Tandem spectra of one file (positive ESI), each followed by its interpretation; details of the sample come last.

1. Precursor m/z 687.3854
180.0992 11
269.1945 4
337.1782 23 C20H26NaO3+
338.1836 7
355.1874 100 C20H28NaO4+
356.1910 23
373.1942 5
Interpretation: Composition C40H56NaO8+; not identified further. (p = 0.96). RT 2.5 min.

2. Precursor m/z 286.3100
112.9898 8
125.0047 7
136.9312 7
147.1202 7
182.0981 8
197.1071 9
268.2505 11
268.2999 100 C18H38N+ loss of H2O
269.3034 28
270.3033 10
Interpretation: Composition C18H40NO+; not identified further. (p = 0.99). RT 3.7 min.

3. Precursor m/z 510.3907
86.0977 9
104.1070 70 C5H14NO+
105.1121 14
124.9997 38 C2H6O4P+
181.0280 17
184.0737 100 C5H15NO4P+
240.1017 16
341.3042 46 C21H41O3+ loss of C5H16NO3P
508.3778 18
510.3892 38 C26H57NO6P+ precursor
Interpretation: C26H57NO6P+; most likely C26H56NO6P as [M+H]+. No structure assigned. (p = 0.94). RT 4.6 min.

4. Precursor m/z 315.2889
93.0702 43 C7H9+
95.0853 49 C7H11+
97.0655 27 C6H9O+
107.0859 27 C8H11+
111.0799 21 C7H11O+
121.1007 100 C9H13+ loss of C10H26O3
125.0946 31
135.1176 47 C10H15+ loss of C9H24O3
149.1336 38 C11H17+ loss of C8H22O3
247.2421 39 C18H31+ loss of CH8O3
Interpretation: C19H39O3+; most likely C19H38O3 as [M+H]+. No structure assigned. Class: Fatty Acyls. (p = 0.95). RT 5.7 min.

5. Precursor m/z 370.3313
82.0654 10 C5H8N+
86.0956 100 C5H12N+
95.0849 17 C7H11+
118.0866 12 C5H12NO2+
125.1176 9
132.1019 74 C6H14NO2+
133.1049 17
148.9637 9
153.0112 9
183.0835 12
Interpretation: Composition C22H44NO3+; not identified further. (p = 1.00). RT 6.0 min.

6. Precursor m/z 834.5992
146.9810 19
184.0735 100 C5H15NO4P+
185.0744 15
627.5291 7
649.5137 8
651.5324 5
652.5283 7
775.5312 6 C45H76O8P+ loss of C3H9N
832.5726 10
Interpretation: C48H85NO8P+; most likely C48H84NO8P as [M+H]+. No structure assigned. Class: Glycerophospholipids. (p = 0.97). RT 6.4 min.

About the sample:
Sample origin: Mus musculus
Mass spectrometer: impact
Study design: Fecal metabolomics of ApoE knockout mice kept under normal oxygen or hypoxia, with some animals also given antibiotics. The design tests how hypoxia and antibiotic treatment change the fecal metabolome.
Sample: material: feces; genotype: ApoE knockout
Project: ApoE-Knockout Mice Hypoxia Antibiotics
Keywords: Fecal, Mouse, Hypoxia
Repository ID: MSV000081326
